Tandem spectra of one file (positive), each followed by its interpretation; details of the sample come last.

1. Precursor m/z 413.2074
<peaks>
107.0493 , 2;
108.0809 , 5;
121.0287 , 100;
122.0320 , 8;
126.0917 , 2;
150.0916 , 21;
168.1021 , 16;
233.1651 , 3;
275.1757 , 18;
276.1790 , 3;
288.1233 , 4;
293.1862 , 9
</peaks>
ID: Ion formula C23H29N2O5+; adduct and structure open. Confidence 0.97. It comes off at 213 s.
Assigned peaks: 293.1862 C16H25N2O3+ loss of C7H4O2 | 275.1757 C16H23N2O2+ loss of C7H6O3 | 168.1021 C9H14NO2+ | 150.0916 C9H12NO+ | 121.0287 C7H5O2+ | 108.0809 C7H10N+

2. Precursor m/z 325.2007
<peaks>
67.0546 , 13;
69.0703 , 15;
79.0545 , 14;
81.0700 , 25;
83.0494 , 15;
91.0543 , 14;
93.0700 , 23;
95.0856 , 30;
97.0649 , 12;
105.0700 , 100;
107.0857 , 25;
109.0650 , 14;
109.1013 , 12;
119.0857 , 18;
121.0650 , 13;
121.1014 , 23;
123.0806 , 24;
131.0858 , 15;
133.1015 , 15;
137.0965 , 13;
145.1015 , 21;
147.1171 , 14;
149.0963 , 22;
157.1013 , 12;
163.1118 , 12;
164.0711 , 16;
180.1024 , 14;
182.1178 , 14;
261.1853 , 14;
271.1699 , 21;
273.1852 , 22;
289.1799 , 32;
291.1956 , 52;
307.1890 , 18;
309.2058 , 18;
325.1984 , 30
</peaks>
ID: Ion formula C18H29O5+; adduct and structure open. Confidence 0.97. It comes off at 209 s.
Assigned peaks: 325.1984 precursor | 289.1799 C18H25O3+ loss of 2 H2O | 271.1699 C18H23O2+ loss of 3 H2O | 261.1853 C17H25O2+ loss of CH2O2 + H2O | 163.1118 C11H15O+ loss of C7H14O4 | 157.1013 C12H13+ loss of C6H16O5 | 149.0963 C10H13O+ loss of C8H16O4 | 147.1171 C11H15+ loss of C7H14O5 | 145.1015 C11H13+ loss of C7H16O5 | 137.0965 C9H13O+ loss of C9H16O4 | 133.1015 C10H13+ loss of C8H16O5 | 131.0858 C10H11+ loss of C8H18O5 | 123.0806 C8H11O+ | 121.1014 C9H13+ | 121.0650 C8H9O+ | 119.0857 C9H11+ | 109.1013 C8H13+ | 109.0650 C7H9O+ | 107.0857 C8H11+ | 105.0700 C8H9+ | 97.0649 C6H9O+ | 95.0856 C7H11+ | 93.0700 C7H9+ | 91.0543 C7H7+ | 83.0494 C5H7O+ | 81.0700 C6H9+ | 79.0545 C6H7+ | 69.0703 C5H9+ | 67.0546 C5H7+

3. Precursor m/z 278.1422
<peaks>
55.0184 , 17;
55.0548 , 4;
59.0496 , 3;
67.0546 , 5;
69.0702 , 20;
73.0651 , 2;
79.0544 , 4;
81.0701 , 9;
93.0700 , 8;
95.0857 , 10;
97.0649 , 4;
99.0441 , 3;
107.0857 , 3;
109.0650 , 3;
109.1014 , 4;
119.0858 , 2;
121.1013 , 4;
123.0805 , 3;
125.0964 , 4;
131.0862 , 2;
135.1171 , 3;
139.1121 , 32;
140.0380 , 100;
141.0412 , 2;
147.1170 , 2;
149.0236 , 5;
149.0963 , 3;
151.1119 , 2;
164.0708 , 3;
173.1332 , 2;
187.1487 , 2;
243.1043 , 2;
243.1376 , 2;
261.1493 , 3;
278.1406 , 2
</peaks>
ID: Ion formula C12H24NO4S+; adduct and structure open. Confidence 0.95. It comes off at 215 s.
Assigned peaks: 278.1406 precursor | 140.0380 C3H10NO3S+ loss of C9H14O | 139.1121 C9H15O+ loss of C3H9NO3S | 95.0857 C7H11+ loss of C5H13NO4S | 93.0700 C7H9+ loss of C5H15NO4S | 81.0701 C6H9+ loss of C6H15NO4S | 79.0544 C6H7+ loss of C6H17NO4S | 69.0702 C5H9+ | 67.0546 C5H7+ | 55.0184 C3H3O+

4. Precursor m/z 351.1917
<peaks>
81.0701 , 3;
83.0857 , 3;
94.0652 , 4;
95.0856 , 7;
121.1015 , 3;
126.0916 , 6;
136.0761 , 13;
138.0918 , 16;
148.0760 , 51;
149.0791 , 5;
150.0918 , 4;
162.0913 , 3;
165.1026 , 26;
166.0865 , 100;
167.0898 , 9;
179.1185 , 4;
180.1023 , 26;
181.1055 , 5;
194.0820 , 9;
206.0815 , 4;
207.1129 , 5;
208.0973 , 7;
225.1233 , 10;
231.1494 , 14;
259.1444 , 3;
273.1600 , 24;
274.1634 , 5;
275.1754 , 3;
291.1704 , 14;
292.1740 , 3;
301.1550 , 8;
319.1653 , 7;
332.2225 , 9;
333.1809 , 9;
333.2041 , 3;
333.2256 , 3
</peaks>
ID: Best ion formula, uncertain: C18H27N2O5+. Confidence 0.64. It comes off at 195 s.
Assigned peaks: 333.1809 C18H25N2O4+ loss of H2O | 319.1653 C17H23N2O4+ loss of CH4O | 301.1550 C17H21N2O3+ loss of CH6O2 | 291.1704 C16H23N2O3+ loss of C2H4O2 | 273.1600 C16H21N2O2+ loss of C2H6O3 | 231.1494 C14H19N2O+ loss of C4H8O4 | 225.1233 C11H17N2O3+ loss of C7H10O2 | 208.0973 C11H14NO3+ loss of C7H13NO2 | 207.1129 C11H15N2O2+ loss of C7H12O3 | 194.0820 C10H12NO3+ loss of C8H15NO2 | 180.1023 C10H14NO2+ loss of C8H13NO3 | 166.0865 C9H12NO2+ loss of C9H15NO3 | 165.1026 C9H13N2O+ loss of C9H14O4 | 148.0760 C9H10NO+ | 138.0918 C8H12NO+ | 136.0761 C8H10NO+ | 126.0916 C7H12NO+ | 95.0856 C7H11+

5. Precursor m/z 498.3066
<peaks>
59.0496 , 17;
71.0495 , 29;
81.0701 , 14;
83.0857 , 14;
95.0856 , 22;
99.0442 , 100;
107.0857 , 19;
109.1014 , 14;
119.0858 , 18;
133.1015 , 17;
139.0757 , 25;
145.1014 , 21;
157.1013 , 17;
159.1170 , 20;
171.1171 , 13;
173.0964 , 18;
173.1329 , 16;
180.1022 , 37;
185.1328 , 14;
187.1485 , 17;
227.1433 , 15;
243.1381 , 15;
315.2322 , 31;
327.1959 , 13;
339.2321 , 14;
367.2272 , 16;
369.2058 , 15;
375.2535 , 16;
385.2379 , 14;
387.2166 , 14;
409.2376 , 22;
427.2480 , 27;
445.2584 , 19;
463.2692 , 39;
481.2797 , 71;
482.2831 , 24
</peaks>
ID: Best ion formula, uncertain: C26H44NO8+. Confidence 0.81. It comes off at 216 s.
Assigned peaks: 481.2797 C26H41O8+ loss of NH3 | 463.2692 C26H39O7+ loss of H2O + NH3 | 445.2584 C26H37O6+ loss of 2 H2O + NH3 | 427.2480 C26H35O5+ loss of H9NO3 | 409.2376 C26H33O4+ loss of H11NO4 | 387.2166 C23H31O5+ loss of C3H13NO3 | 385.2379 C24H33O4+ loss of C2H11NO4 | 375.2535 C23H35O4+ loss of C3H9NO4 | 369.2058 C23H29O4+ loss of C3H15NO4 | 367.2272 C24H31O3+ loss of C2H13NO5 | 339.2321 C23H31O2+ loss of C3H13NO6 | 315.2322 C21H31O2+ loss of C5H13NO6 | 243.1381 C16H19O2+ | 227.1433 C16H19O+ | 187.1485 C14H19+ | 185.1328 C14H17+ | 180.1022 C10H14NO2+ | 173.1329 C13H17+ | 173.0964 C12H13O+ | 171.1171 C13H15+ | 159.1170 C12H15+ | 157.1013 C12H13+ | 145.1014 C11H13+ | 139.0757 C8H11O2+ | 133.1015 C10H13+ | 119.0858 C9H11+ | 109.1014 C8H13+ | 107.0857 C8H11+ | 99.0442 C5H7O2+ | 95.0856 C7H11+ | 83.0857 C6H11+ | 81.0701 C6H9+ | 71.0495 C4H7O+ | 59.0496 C3H7O+

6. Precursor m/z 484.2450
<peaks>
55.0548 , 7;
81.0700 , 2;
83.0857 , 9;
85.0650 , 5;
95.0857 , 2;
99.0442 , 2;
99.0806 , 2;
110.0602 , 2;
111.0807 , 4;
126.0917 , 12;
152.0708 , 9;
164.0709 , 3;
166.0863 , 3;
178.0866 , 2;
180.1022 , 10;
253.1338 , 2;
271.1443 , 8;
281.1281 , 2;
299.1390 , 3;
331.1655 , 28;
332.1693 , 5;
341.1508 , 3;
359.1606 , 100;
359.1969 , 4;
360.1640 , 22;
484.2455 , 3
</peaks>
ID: Ion formula C26H34N3O6+; adduct and structure open. Confidence 0.98. It comes off at 216 s.
Assigned peaks: 484.2455 precursor | 359.1606 C19H23N2O5+ loss of C7H11NO | 331.1655 C18H23N2O4+ loss of C8H11NO2 | 271.1443 C16H19N2O2+ | 180.1022 C10H14NO2+ | 152.0708 C8H10NO2+ | 126.0917 C7H12NO+ | 111.0807 C7H11O+ | 85.0650 C5H9O+ | 83.0857 C6H11+ | 55.0548 C4H7+

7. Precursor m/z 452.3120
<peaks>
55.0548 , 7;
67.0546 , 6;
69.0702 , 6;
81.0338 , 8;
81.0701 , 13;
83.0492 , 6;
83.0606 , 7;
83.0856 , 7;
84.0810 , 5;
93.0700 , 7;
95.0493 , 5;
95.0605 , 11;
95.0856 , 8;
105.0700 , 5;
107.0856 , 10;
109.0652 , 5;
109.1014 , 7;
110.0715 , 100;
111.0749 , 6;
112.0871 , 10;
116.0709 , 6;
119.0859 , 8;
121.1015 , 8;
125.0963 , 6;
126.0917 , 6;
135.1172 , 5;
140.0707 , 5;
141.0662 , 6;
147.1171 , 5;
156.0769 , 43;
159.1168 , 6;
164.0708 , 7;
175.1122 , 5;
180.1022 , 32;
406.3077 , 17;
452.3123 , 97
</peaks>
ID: Ion C24H42N3O5+, likely [M+H]+ of C24H41N3O5; structure open. Confidence 0.81. It comes off at 214 s.
Chance of each structure for C24H41N3O5 [M+H]+: O=C(CCCCCCCC1OC1CCCCCCCCO)NC(Cc1cnc[nH]1)C(=O)O (in silico): 0.08 | O=C(O)CCCCCCCCCCCCCCCCC(=O)NC(Cc1cnc[nH]1)C(=O)O (in silico): 0.08 | something else: 0.84
Assigned peaks: 452.3123 precursor | 406.3077 C23H40N3O3+ loss of CH2O2 | 180.1022 C10H14NO2+ | 175.1122 C12H15O+ | 164.0708 C9H10NO2+ | 159.1168 C12H15+ | 156.0769 C6H10N3O2+ | 147.1171 C11H15+ | 141.0662 C6H9N2O2+ | 140.0707 C7H10NO2+ | 135.1172 C10H15+ | 126.0917 C7H12NO+ | 125.0963 C8H13O+ | 121.1015 C9H13+ | 119.0859 C9H11+ | 116.0709 C5H10NO2+ | 112.0871 C5H10N3+ | 110.0715 C5H8N3+ | 109.1014 C8H13+ | 109.0652 C7H9O+ | 107.0856 C8H11+ | 105.0700 C8H9+ | 95.0856 C7H11+ | 95.0605 C5H7N2+ | 95.0493 C6H7O+ | 93.0700 C7H9+ | 84.0810 C5H10N+ | 83.0856 C6H11+ | 83.0606 C4H7N2+ | 83.0492 C5H7O+ | 81.0701 C6H9+ | 81.0338 C5H5O+ | 69.0702 C5H9+ | 67.0546 C5H7+ | 55.0548 C4H7+

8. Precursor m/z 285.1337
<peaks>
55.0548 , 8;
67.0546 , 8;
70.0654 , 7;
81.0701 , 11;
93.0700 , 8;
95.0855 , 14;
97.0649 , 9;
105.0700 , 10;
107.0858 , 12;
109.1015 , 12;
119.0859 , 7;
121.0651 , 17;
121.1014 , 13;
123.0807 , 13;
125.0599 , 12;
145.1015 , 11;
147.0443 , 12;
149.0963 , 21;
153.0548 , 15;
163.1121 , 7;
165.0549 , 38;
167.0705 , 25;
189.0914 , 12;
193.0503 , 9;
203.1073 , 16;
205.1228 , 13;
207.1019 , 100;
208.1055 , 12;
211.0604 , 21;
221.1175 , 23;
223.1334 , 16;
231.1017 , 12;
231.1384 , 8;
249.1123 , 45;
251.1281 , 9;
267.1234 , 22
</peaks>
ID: Ion C14H21O6+, likely [M+H]+ of C14H20O6; structure open. Confidence 0.95. It comes off at 198 s.
Chance of each structure for C14H20O6 [M+H]+: Cc1c(CCCC(C)O)oc(CCC(=O)O)c1C(=O)O: 0.19 | something else: 0.81
Assigned peaks: 267.1234 C14H19O5+ loss of H2O | 249.1123 C14H17O4+ loss of 2 H2O | 231.1017 C14H15O3+ loss of 3 H2O | 223.1334 C13H19O3+ loss of CH2O3 | 221.1175 C13H17O3+ loss of CH2O2 + H2O | 211.0604 C10H11O5+ loss of C4H10O | 207.1019 C12H15O3+ loss of C2H6O3 | 205.1228 C13H17O2+ loss of CH4O4 | 203.1073 C13H15O2+ loss of CH6O4 | 189.0914 C12H13O2+ loss of C2H8O4 | 167.0705 C9H11O3+ loss of C5H10O3 | 165.0549 C9H9O3+ loss of C5H12O3 | 163.1121 C11H15O+ loss of C3H6O5 | 153.0548 C8H9O3+ loss of C6H12O3 | 149.0963 C10H13O+ loss of C4H8O5 | 147.0443 C9H7O2+ loss of C5H14O4 | 145.1015 C11H13+ loss of C3H8O6 | 125.0599 C7H9O2+ loss of C7H12O4 | 123.0807 C8H11O+ loss of C6H10O5 | 121.1014 C9H13+ loss of C5H8O6 | 121.0651 C8H9O+ loss of C6H12O5 | 119.0859 C9H11+ loss of C5H10O6 | 109.1015 C8H13+ loss of C6H8O6 | 107.0858 C8H11+ loss of C6H10O6 | 105.0700 C8H9+ loss of C6H12O6 | 97.0649 C6H9O+ loss of C8H12O5 | 95.0855 C7H11+ loss of C7H10O6 | 93.0700 C7H9+ loss of C7H12O6 | 81.0701 C6H9+ | 67.0546 C5H7+ | 55.0548 C4H7+

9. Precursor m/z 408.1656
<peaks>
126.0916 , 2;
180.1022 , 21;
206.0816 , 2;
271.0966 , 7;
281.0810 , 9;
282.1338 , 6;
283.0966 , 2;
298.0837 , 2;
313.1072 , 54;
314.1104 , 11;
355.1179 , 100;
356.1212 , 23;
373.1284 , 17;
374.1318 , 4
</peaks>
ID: Ion formula C20H26NO8+; adduct and structure open. Confidence 0.99. It comes off at 198 s.
Assigned peaks: 373.1284 C20H21O7+ loss of H2O + NH3 | 355.1179 C20H19O6+ loss of 2 H2O + NH3 | 313.1072 C18H17O5+ loss of C2H9NO3 | 282.1338 C14H20NO5+ loss of C6H6O3 | 281.0810 C17H13O4+ loss of C3H13NO4 | 271.0966 C16H15O4+ loss of C4H11NO4 | 180.1022 C10H14NO2+

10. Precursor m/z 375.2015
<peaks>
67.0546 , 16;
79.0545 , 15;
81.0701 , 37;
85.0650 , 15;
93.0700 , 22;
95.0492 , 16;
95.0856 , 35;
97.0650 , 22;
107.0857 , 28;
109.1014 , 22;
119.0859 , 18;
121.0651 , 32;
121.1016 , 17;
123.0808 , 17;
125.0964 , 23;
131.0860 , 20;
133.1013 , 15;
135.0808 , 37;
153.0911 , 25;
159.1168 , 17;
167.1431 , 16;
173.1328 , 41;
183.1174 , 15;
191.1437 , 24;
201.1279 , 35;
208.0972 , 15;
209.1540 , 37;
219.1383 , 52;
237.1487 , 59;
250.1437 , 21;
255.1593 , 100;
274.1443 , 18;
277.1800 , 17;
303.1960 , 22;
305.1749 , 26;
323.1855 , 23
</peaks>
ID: Ion C18H31O8+, likely [M+H]+ of C18H30O8; structure open. Confidence 0.95. It comes off at 218 s.
Assigned peaks: 277.1800 C17H25O3+ loss of CH6O5 | 255.1593 C14H23O4+ loss of C4H8O4 | 237.1487 C14H21O3+ loss of C4H10O5 | 209.1540 C13H21O2+ loss of C5H10O6 | 201.1279 C14H17O+ loss of C4H14O7 | 191.1437 C13H19O+ loss of C5H12O7 | 183.1174 C14H15+ loss of C4H16O8 | 173.1328 C13H17+ | 167.1431 C11H19O+ | 159.1168 C12H15+ | 153.0911 C9H13O2+ | 135.0808 C9H11O+ | 133.1013 C10H13+ | 131.0860 C10H11+ | 125.0964 C8H13O+ | 123.0808 C8H11O+ | 121.1016 C9H13+ | 121.0651 C8H9O+ | 119.0859 C9H11+ | 109.1014 C8H13+ | 107.0857 C8H11+ | 97.0650 C6H9O+ | 95.0856 C7H11+ | 95.0492 C6H7O+ | 93.0700 C7H9+ | 85.0650 C5H9O+ | 81.0701 C6H9+ | 79.0545 C6H7+ | 67.0546 C5H7+

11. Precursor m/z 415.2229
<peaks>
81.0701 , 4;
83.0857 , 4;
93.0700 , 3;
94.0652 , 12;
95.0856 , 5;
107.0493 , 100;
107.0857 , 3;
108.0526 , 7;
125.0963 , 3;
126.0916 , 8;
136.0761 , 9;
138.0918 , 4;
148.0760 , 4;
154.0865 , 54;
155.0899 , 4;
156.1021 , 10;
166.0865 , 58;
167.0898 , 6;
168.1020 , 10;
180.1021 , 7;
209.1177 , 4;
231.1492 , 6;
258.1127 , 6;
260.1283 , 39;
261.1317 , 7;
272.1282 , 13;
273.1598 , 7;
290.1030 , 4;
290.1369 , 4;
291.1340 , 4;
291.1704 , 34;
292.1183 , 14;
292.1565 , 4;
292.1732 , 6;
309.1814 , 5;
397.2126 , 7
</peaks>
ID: Ion C23H31N2O5+, likely [M+H]+ of C23H30N2O5; structure open. Confidence 0.80. It comes off at 208 s.
Assigned peaks: 397.2126 C23H29N2O4+ loss of H2O | 309.1814 C16H25N2O4+ loss of C7H6O | 292.1183 C15H18NO5+ loss of C8H13N | 291.1704 C16H23N2O3+ loss of C7H8O2 | 291.1340 C15H19N2O4+ loss of C8H12O | 290.1030 C15H16NO5+ loss of C8H15N | 273.1598 C16H21N2O2+ loss of C7H10O3 | 272.1282 C16H18NO3+ loss of C7H13NO2 | 260.1283 C15H18NO3+ loss of C8H13NO2 | 258.1127 C15H16NO3+ loss of C8H15NO2 | 231.1492 C14H19N2O+ loss of C9H12O4 | 180.1021 C10H14NO2+ | 168.1020 C9H14NO2+ | 166.0865 C9H12NO2+ | 156.1021 C8H14NO2+ | 154.0865 C8H12NO2+ | 138.0918 C8H12NO+ | 136.0761 C8H10NO+ | 126.0916 C7H12NO+ | 107.0493 C7H7O+ | 95.0856 C7H11+ | 94.0652 C6H8N+ | 83.0857 C6H11+

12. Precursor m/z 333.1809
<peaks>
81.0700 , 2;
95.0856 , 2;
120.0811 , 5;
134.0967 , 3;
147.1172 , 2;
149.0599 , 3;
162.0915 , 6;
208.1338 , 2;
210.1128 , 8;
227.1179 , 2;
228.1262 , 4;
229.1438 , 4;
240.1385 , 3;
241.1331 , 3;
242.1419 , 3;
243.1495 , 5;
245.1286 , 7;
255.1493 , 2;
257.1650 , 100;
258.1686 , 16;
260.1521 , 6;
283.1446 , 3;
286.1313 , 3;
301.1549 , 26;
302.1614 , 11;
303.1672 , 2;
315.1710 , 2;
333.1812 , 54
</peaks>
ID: Ion C18H25N2O4+, likely [M+H]+ of C18H24N2O4; structure open. Confidence 0.96. It comes off at 210 s.
Assigned peaks: 333.1812 precursor | 301.1549 C17H21N2O3+ loss of CH4O | 257.1650 C16H21N2O+ loss of C2H4O3 | 245.1286 C14H17N2O2+ loss of C4H8O2 | 243.1495 C15H19N2O+ loss of C3H6O3 | 229.1438 C12H21O4+ loss of C6H4N2 | 210.1128 C11H16NO3+ loss of C7H9NO | 162.0915 C10H12NO+ loss of C8H13NO3 | 120.0811 C8H10N+

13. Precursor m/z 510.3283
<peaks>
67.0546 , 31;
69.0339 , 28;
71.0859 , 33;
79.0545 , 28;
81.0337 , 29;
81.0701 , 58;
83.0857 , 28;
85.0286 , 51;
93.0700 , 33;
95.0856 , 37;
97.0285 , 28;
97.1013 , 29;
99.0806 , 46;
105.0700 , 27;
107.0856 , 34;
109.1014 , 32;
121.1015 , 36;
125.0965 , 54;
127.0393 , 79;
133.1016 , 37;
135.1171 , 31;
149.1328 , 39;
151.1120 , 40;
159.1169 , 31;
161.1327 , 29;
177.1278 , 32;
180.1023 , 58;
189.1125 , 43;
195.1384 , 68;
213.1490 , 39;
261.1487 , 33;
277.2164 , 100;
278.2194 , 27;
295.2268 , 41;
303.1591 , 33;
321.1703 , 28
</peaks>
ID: Ion formula C24H48NO10+; adduct and structure open. Confidence 0.90. It comes off at 216 s.
Assigned peaks: 277.2164 C18H29O2+ | 261.1487 C16H21O3+ | 213.1490 C12H21O3+ | 195.1384 C12H19O2+ | 189.1125 C9H17O4+ | 180.1023 C10H14NO2+ | 177.1278 C12H17O+ | 161.1327 C12H17+ | 159.1169 C12H15+ | 151.1120 C10H15O+ | 149.1328 C11H17+ | 135.1171 C10H15+ | 133.1016 C10H13+ | 127.0393 C6H7O3+ | 125.0965 C8H13O+ | 121.1015 C9H13+ | 109.1014 C8H13+ | 107.0856 C8H11+ | 105.0700 C8H9+ | 99.0806 C6H11O+ | 97.1013 C7H13+ | 97.0285 C5H5O2+ | 95.0856 C7H11+ | 93.0700 C7H9+ | 85.0286 C4H5O2+ | 83.0857 C6H11+ | 81.0701 C6H9+ | 81.0337 C5H5O+ | 79.0545 C6H7+ | 71.0859 C5H11+ | 69.0339 C4H5O+ | 67.0546 C5H7+

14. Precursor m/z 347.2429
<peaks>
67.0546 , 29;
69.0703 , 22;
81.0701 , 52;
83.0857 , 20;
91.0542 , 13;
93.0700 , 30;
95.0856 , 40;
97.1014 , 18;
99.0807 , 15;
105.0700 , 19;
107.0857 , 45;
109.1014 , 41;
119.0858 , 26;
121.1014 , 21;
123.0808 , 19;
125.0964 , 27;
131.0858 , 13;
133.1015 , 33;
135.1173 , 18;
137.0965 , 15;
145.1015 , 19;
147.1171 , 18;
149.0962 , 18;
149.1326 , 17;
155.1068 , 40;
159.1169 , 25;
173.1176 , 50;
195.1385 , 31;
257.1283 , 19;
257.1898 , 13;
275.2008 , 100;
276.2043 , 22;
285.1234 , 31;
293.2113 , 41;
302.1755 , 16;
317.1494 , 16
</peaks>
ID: Ion C18H35O6+, likely [M+H]+ of C18H34O6; structure open. Confidence 0.97. It comes off at 223 s.
Assigned peaks: 293.2113 C18H29O3+ loss of 3 H2O | 275.2008 C18H27O2+ loss of H8O4 | 257.1898 C18H25O+ loss of H10O5 | 173.1176 C9H17O3+ loss of C9H18O3 | 159.1169 C12H15+ loss of C6H20O6 | 155.1068 C9H15O2+ loss of C9H20O4 | 149.1326 C11H17+ loss of C7H18O6 | 149.0962 C10H13O+ loss of C8H22O5 | 147.1171 C11H15+ | 145.1015 C11H13+ | 137.0965 C9H13O+ | 135.1173 C10H15+ | 133.1015 C10H13+ | 131.0858 C10H11+ | 125.0964 C8H13O+ | 123.0808 C8H11O+ | 121.1014 C9H13+ | 119.0858 C9H11+ | 109.1014 C8H13+ | 107.0857 C8H11+ | 105.0700 C8H9+ | 99.0807 C6H11O+ | 97.1014 C7H13+ | 95.0856 C7H11+ | 93.0700 C7H9+ | 91.0542 C7H7+ | 83.0857 C6H11+ | 81.0701 C6H9+ | 69.0703 C5H9+ | 67.0546 C5H7+

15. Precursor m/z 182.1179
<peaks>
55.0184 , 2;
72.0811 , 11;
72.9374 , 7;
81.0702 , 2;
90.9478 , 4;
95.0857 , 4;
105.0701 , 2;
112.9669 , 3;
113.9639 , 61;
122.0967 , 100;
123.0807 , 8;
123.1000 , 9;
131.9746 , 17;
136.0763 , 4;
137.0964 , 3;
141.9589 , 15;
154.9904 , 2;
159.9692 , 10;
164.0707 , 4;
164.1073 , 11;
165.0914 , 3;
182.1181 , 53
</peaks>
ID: Ion C10H16NO2+, likely [M+H]+ of C10H15NO2; structure open. Confidence 0.97. It comes off at 220 s.
Chance of each structure for C10H15NO2 [M+H]+: 3-(2,4,5-trimethyl-1H-pyrrol-3-yl)propanoic acid, Cc1[nH]c(C)c(CCC(=O)O)c1C: 0.13 | 3-(3,4,5-trimethyl-1H-pyrrol-2-yl)propanoic acid, Cc1[nH]c(CCC(=O)O)c(C)c1C: 0.06 | something else: 0.81
Assigned peaks: 182.1181 precursor | 164.1073 C10H14NO+ loss of H2O | 136.0763 C8H10NO+ loss of C2H6O | 123.0807 C8H11O+ loss of C2H5NO | 122.0967 C8H12N+ loss of C2H4O2 | 72.0811 C4H10N+ loss of C6H6O2

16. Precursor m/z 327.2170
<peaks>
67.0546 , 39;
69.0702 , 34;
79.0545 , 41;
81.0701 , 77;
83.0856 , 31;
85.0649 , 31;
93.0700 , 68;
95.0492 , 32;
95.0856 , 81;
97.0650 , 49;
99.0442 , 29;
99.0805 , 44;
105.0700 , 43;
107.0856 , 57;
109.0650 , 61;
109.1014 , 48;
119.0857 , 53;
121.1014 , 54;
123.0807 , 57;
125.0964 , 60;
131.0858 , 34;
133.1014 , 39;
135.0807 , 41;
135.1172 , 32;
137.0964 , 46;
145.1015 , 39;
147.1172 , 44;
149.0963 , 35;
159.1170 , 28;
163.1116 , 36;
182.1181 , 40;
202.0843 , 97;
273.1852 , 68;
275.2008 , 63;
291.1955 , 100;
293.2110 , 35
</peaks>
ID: Ion formula C18H31O5+; adduct and structure open. Confidence 1.00. It comes off at 201 s.
Assigned peaks: 291.1955 C18H27O3+ loss of 2 H2O | 273.1852 C18H25O2+ loss of 3 H2O | 163.1116 C11H15O+ loss of C7H16O4 | 159.1170 C12H15+ loss of C6H16O5 | 149.0963 C10H13O+ loss of C8H18O4 | 147.1172 C11H15+ loss of C7H16O5 | 145.1015 C11H13+ loss of C7H18O5 | 137.0964 C9H13O+ loss of C9H18O4 | 135.1172 C10H15+ loss of C8H16O5 | 135.0807 C9H11O+ loss of C9H20O4 | 133.1014 C10H13+ loss of C8H18O5 | 131.0858 C10H11+ loss of C8H20O5 | 125.0964 C8H13O+ | 123.0807 C8H11O+ | 121.1014 C9H13+ | 119.0857 C9H11+ | 109.1014 C8H13+ | 109.0650 C7H9O+ | 107.0856 C8H11+ | 105.0700 C8H9+ | 99.0805 C6H11O+ | 99.0442 C5H7O2+ | 97.0650 C6H9O+ | 95.0856 C7H11+ | 95.0492 C6H7O+ | 93.0700 C7H9+ | 85.0649 C5H9O+ | 83.0856 C6H11+ | 81.0701 C6H9+ | 79.0545 C6H7+ | 69.0702 C5H9+ | 67.0546 C5H7+

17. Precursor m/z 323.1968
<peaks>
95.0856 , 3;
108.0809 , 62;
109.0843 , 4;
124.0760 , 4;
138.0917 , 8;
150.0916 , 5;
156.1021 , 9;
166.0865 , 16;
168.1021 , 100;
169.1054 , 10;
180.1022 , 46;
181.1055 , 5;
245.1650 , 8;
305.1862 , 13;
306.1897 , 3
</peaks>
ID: Best ion formula, uncertain: C17H27N2O4+. Confidence 0.64. It comes off at 192 s.
Assigned peaks: 305.1862 C17H25N2O3+ loss of H2O | 245.1650 C15H21N2O+ loss of C2H6O3 | 180.1022 C10H14NO2+ loss of C7H13NO2 | 168.1021 C9H14NO2+ loss of C8H13NO2 | 166.0865 C9H12NO2+ loss of C8H15NO2 | 156.1021 C8H14NO2+ loss of C9H13NO2 | 150.0916 C9H12NO+ loss of C8H15NO3 | 138.0917 C8H12NO+ loss of C9H15NO3 | 108.0809 C7H10N+

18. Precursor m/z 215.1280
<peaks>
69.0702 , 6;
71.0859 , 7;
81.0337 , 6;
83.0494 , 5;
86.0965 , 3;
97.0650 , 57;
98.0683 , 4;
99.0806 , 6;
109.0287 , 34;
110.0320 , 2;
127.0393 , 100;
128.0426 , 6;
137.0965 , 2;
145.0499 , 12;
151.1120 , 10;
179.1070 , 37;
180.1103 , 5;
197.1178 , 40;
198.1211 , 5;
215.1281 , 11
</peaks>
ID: Ion C11H19O4+, likely [M+H]+ of C11H18O4; structure open. Confidence 0.96. It comes off at 210 s.
Assigned peaks: 215.1281 precursor | 197.1178 C11H17O3+ loss of H2O | 179.1070 C11H15O2+ loss of 2 H2O | 151.1120 C10H15O+ loss of CH2O2 + H2O | 145.0499 C6H9O4+ loss of C5H10 | 127.0393 C6H7O3+ loss of C5H12O | 109.0287 C6H5O2+ loss of C5H14O2 | 99.0806 C6H11O+ loss of C5H8O3 | 97.0650 C6H9O+ loss of C5H10O3 | 83.0494 C5H7O+ loss of C6H12O3 | 81.0337 C5H5O+ loss of C6H14O3 | 71.0859 C5H11+ loss of C6H8O4 | 69.0702 C5H9+ loss of C6H10O4

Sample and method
Organism or sample type: Homo sapiens
Acquired on: Q Exactive
Study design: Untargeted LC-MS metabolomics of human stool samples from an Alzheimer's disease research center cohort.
Run details: material: stool
Study: U19 Stanford ADRC Samples
MassIVE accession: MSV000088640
